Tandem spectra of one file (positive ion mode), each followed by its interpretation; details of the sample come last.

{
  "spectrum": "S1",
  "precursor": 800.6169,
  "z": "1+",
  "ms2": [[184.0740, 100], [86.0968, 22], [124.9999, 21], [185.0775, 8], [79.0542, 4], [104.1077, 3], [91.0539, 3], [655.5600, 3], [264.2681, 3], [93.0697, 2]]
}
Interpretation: Composition C45H87NO8P+; not identified further. Estimated probability 1.00. Retention 402 s.
Fragment ions: 79.0542 C6H7+ | 86.0968 C5H12N+

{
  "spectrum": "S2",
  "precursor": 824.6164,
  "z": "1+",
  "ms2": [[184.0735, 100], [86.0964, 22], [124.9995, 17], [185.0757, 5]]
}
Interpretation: Composition C47H87NO8P+; not identified further. Estimated probability 0.99. Retention 406 s.
Fragment ions: 86.0964 C5H12N+

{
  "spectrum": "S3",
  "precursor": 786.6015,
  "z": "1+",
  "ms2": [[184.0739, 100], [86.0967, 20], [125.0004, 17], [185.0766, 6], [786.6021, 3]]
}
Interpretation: PC 36:2, C44H84NO8P, [M+H]+; phosphatidylcholine by its class-specific fragments. Retention 409 s.
Fragment ions: 86.0967 C5H12N+ | 786.6021 C44H85NO8P+ precursor

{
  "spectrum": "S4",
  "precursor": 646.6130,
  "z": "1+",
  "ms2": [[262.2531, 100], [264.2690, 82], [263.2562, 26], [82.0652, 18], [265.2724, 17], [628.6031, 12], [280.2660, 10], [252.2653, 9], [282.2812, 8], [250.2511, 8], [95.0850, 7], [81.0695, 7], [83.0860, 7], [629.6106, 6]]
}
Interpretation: Level 3: Cer 42:3;O2 | C42H79NO3 | [M+H]+. Only the total of carbons and double bonds is known. Retention 420 s.
Fragment ions: 81.0695 C6H9+ | 82.0652 C5H8N+ | 83.0860 C6H11+ | 95.0850 C7H11+ | 262.2531 C18H32N+ | 264.2690 C18H34N+ | 282.2812 C18H36NO+ | 628.6031 C42H78NO2+

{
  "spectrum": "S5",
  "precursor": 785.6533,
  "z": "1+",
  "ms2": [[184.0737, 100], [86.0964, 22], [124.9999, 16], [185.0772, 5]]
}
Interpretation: SM 40:2;O2, C45H89N2O6P, [M+H]+; sphingomyelin by its class-specific fragments. Only the total of carbons and double bonds is known. Retention 420 s.
Fragment ions: 86.0964 C5H12N+

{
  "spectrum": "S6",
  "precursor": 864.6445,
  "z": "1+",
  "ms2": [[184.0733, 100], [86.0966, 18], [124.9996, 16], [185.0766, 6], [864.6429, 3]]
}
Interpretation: phosphatidylcholine; PC 42:5; C50H90NO8P; [M+H]+. Retention 420 s.
Fragment ions: 86.0966 C5H12N+ | 864.6429 C50H91NO8P+ precursor

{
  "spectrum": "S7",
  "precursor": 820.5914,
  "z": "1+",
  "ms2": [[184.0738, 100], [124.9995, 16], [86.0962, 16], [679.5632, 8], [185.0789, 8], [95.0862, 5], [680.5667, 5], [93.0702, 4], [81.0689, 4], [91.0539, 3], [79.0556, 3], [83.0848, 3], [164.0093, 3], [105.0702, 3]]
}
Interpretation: C47H83NO8P+; most likely C47H82NO8P as [M+H]+. No structure assigned. Estimated probability 0.93. Retention 421 s.
Fragment ions: 86.0962 C5H12N+ | 93.0702 C7H9+ | 95.0862 C7H11+

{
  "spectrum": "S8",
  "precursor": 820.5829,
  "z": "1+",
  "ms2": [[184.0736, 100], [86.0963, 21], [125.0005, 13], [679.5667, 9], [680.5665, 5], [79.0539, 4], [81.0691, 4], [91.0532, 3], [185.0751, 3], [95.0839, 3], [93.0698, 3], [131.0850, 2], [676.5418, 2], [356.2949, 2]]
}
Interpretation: Composition C47H83NO8P+; not identified further. Estimated probability 0.99. Retention 424 s.
Fragment ions: 86.0963 C5H12N+ | 679.5667 C45H75O4+

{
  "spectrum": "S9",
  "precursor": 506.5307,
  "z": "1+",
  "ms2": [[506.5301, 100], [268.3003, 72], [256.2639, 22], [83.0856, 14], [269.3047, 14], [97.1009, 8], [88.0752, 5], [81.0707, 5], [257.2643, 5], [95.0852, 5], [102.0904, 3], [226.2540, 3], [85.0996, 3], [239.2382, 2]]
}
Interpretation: C34H68NO+; most likely C34H67NO as [M+H]+. No structure assigned. Estimated probability 0.96. Retention 425 s.
Candidates for C34H67NO [M+H]+, with the chance of each: N-[(Z)-octadec-9-enyl]hexadecanamide, CCCCCCCCC=CCCCCCCCCNC(=O)CCCCCCCCCCCCCCC, p=0.51 | none of these, p=0.49
Fragment ions: 81.0707 C6H9+ | 83.0856 C6H11+ | 88.0752 C4H10NO+ | 95.0852 C7H11+ | 97.1009 C7H13+ | 102.0904 C5H12NO+ | 256.2639 C16H34NO+ | 268.3003 C18H38N+ | 506.5301 C34H68NO+ precursor

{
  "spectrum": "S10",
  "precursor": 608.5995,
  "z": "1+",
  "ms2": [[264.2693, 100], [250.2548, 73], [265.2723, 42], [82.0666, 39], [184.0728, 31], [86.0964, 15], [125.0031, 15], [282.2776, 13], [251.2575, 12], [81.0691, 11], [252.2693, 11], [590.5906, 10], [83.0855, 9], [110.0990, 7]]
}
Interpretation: ceramide; Cer 39:1;O2; C39H77NO3; [M+H]+. Retention 430 s.
Fragment ions: 81.0691 C6H9+ | 83.0855 C6H11+ | 250.2548 C17H32N+ | 252.2693 C17H34N+ | 264.2693 C18H34N+ | 282.2776 C18H36NO+ | 590.5906 C39H76NO2+

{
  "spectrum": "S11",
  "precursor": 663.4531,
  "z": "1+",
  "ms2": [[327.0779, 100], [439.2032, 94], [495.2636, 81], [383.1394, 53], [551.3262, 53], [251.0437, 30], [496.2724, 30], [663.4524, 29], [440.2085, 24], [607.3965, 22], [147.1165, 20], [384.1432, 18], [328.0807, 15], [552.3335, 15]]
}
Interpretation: Formula C42H63O4P, ion [M+H]+. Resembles Tris(2,4-di-tert-butylphenyl)phosphate (CC(C)(C)c1cc(C(C)(C)C)ccc1OP(=O)(Oc1ccc(C(C)(C)C)cc1C(C)(C)C)Oc1ccc(C(C)(C)C)cc1C(C)(C)C) but not peak for peak; possibly an isomer. Retention 430 s.
Fragment ions: 327.0779 C18H16O4P+ | 383.1394 C22H24O4P+ | 439.2032 C26H32O4P+ | 495.2636 C30H40O4P+ | 496.2724 C30H41O4P+• | 551.3262 C34H48O4P+ | 552.3335 C34H49O4P+• | 663.4524 C42H64O4P+ precursor

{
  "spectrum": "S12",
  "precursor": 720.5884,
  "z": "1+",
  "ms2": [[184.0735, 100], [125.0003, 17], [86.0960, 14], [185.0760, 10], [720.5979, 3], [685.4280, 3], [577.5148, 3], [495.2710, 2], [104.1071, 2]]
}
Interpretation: ether phosphatidylcholine; PC O-32:0; C40H82NO7P; [M+H]+. Retention 432 s.
Fragment ions: 86.0960 C5H12N+ | 720.5979 C40H83NO7P+ precursor

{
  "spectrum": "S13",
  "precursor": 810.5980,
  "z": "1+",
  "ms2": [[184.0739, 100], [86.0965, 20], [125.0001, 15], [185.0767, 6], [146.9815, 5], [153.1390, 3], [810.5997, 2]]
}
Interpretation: C46H85NO8P+; most likely C46H84NO8P as [M+H]+. No structure assigned. Estimated probability 0.94. Retention 433 s.
Fragment ions: 86.0965 C5H12N+ | 810.5997 C46H85NO8P+ precursor

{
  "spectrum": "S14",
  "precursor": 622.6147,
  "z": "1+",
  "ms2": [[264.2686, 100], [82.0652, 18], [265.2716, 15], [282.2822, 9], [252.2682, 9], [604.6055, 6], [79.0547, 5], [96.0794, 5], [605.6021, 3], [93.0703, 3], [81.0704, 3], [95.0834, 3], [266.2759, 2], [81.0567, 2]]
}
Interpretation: ceramide; Cer 18:1;O2/22:0; C40H79NO3; [M+H]+. Retention 440 s.
Fragment ions: 79.0547 C6H7+ | 82.0652 C5H8N+ | 252.2682 C17H34N+ | 264.2686 C18H34N+ | 604.6055 C40H78NO2+

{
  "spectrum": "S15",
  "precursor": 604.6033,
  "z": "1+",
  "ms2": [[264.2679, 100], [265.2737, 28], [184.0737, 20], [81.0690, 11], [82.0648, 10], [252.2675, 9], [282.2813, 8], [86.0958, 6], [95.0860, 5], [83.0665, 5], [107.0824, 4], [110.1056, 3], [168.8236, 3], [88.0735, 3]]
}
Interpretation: [M+H-H2O]+ of Cer 18:1;O2/22:0, C40H79NO3 (rule-based lipid annotation). Retention 443 s.
Fragment ions: 81.0690 C6H9+ | 82.0648 C5H8N+ | 95.0860 C7H11+ | 252.2675 C17H34N+ | 264.2679 C18H34N+ | 282.2813 C18H36NO+

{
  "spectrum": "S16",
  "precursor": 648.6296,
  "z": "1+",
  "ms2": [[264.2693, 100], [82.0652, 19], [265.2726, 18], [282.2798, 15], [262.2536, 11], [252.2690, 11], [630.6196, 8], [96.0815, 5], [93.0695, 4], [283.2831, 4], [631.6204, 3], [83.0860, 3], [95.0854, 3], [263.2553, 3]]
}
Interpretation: Level 3: Cer 18:1;O2/24:1 | C42H81NO3 | [M+H]+. Retention 444 s.
Fragment ions: 82.0652 C5H8N+ | 96.0815 C6H10N+ | 252.2690 C17H34N+ | 262.2536 C18H32N+ | 264.2693 C18H34N+ | 282.2798 C18H36NO+ | 630.6196 C42H80NO2+

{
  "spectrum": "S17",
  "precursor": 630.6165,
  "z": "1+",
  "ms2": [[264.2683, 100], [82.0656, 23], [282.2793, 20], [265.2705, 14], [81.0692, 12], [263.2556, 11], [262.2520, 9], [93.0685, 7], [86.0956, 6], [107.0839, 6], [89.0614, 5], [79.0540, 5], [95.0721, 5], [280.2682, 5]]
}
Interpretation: Fragments are those of a ceramide. Mass fits Cer 18:1;O2/24:1, C42H81NO3, as [M+H-H2O]+. Retention 445 s.
Fragment ions: 79.0540 C6H7+ | 81.0692 C6H9+ | 82.0656 C5H8N+ | 262.2520 C18H32N+ | 264.2683 C18H34N+ | 282.2793 C18H36NO+

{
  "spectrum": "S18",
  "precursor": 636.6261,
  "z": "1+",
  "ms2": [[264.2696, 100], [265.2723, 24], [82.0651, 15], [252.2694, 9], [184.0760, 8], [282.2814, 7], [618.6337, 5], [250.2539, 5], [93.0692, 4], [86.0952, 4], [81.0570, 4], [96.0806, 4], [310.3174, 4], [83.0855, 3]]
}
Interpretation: ceramide; Cer 18:1;O2/23:0; C41H81NO3; [M+H]+. Double-bond positions are not determined. Retention 454 s.
Fragment ions: 82.0651 C5H8N+ | 93.0692 C7H9+ | 250.2539 C17H32N+ | 252.2694 C17H34N+ | 264.2696 C18H34N+ | 282.2814 C18H36NO+

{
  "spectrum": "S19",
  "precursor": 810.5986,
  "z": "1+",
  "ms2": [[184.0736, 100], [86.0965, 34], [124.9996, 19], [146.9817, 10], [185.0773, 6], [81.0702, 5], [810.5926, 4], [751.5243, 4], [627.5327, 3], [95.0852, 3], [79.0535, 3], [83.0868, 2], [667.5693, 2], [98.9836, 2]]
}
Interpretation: C46H85NO8P+; most likely C46H84NO8P as [M+H]+. No structure assigned. Likely class: Glycerophospholipids. Estimated probability 0.92. Retention 455 s.
Fragment ions: 81.0702 C6H9+ | 86.0965 C5H12N+ | 810.5926 C46H85NO8P+ precursor

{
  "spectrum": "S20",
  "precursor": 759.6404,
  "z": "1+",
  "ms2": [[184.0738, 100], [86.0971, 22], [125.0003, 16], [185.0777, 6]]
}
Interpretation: [M+H]+ of SM 38:1;O2, C43H87N2O6P (rule-based lipid annotation). Retention 468 s.
Fragment ions: 86.0971 C5H12N+

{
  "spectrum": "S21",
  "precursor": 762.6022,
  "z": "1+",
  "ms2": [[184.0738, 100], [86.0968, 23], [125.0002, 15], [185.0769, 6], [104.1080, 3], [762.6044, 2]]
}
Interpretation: Level 3: PC 34:0 | C42H84NO8P | [M+H]+. Retention 469 s.
Fragment ions: 86.0968 C5H12N+ | 762.6044 C42H85NO8P+ precursor

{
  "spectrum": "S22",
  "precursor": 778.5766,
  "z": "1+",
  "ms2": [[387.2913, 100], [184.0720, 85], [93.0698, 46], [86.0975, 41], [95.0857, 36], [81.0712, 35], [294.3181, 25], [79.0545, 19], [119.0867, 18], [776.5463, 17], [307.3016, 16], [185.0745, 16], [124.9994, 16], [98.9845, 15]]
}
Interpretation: Composition C45H81NO7P+; not identified further. Estimated probability 0.99. Retention 473 s.
Fragment ions: 79.0545 C6H7+ | 86.0975 C5H12N+ | 93.0698 C7H9+ | 95.0857 C7H11+ | 98.9845 H4O4P+ | 119.0867 C9H11+ | 307.3016 C21H39O+ | 387.2913 C25H39O3+

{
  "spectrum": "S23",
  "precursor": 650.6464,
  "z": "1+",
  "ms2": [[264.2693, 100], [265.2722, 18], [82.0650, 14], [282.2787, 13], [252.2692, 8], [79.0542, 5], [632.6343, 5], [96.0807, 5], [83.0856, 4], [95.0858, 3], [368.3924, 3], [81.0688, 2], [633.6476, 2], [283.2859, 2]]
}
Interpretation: Fragments are those of a ceramide. Mass fits Cer 18:1;O2/24:0, C42H83NO3, as [M+H]+. Retention 474 s.
Fragment ions: 79.0542 C6H7+ | 82.0650 C5H8N+ | 96.0807 C6H10N+ | 252.2692 C17H34N+ | 264.2693 C18H34N+ | 282.2787 C18H36NO+ | 632.6343 C42H82NO2+

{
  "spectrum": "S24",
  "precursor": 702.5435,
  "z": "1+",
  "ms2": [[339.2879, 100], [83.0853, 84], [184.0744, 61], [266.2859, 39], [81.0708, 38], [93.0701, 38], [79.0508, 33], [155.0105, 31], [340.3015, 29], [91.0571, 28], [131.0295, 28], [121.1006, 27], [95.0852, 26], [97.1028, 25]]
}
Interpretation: Composition C39H77NO7P+; not identified further. Estimated probability 0.99. Retention 482 s.
Fragment ions: 81.0708 C6H9+ | 83.0853 C6H11+ | 93.0701 C7H9+ | 95.0852 C7H11+ | 121.1006 C9H13+ | 155.0105 C3H8O5P+ | 266.2859 C18H36N+ | 339.2879 C21H39O3+ | 340.3015 C24H38N+

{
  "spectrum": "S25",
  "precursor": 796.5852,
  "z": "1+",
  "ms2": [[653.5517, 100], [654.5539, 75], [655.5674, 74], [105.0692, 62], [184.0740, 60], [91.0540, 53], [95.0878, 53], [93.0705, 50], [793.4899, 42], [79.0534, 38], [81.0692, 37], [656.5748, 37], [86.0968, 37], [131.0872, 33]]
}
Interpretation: Composition C45H83NO8P+; not identified further. Estimated probability 0.99. Retention 501 s.
Fragment ions: 79.0534 C6H7+ | 81.0692 C6H9+ | 86.0968 C5H12N+ | 91.0540 C7H7+ | 93.0705 C7H9+ | 105.0692 C8H9+ | 655.5674 C43H75O4+ | 656.5748 C39H79NO4P+

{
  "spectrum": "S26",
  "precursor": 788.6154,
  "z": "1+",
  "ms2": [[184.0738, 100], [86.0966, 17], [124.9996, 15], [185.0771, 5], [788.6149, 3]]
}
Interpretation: Level 3: PC 36:1 | C44H86NO8P | [M+H]+. Sum composition; the individual chains are not resolved. Retention 505 s.
Fragment ions: 86.0966 C5H12N+ | 788.6149 C44H87NO8P+ precursor

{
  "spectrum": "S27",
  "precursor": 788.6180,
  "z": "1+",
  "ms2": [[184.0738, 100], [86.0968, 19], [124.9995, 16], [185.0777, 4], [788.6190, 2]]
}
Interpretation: [M+H]+ of PC 36:1, C44H86NO8P (rule-based lipid annotation). Retention 571 s.
Fragment ions: 86.0968 C5H12N+ | 788.6190 C44H87NO8P+ precursor

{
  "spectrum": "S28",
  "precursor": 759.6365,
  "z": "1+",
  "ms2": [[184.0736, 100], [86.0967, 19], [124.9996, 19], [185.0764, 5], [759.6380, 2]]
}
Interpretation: SM 38:1;O2, C43H87N2O6P, [M+H]+; sphingomyelin by its class-specific fragments. Retention 599 s.
Fragment ions: 86.0967 C5H12N+ | 759.6380 C43H88N2O6P+ precursor

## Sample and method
Instrument: maXis
Sample: run type: pooled QC
Data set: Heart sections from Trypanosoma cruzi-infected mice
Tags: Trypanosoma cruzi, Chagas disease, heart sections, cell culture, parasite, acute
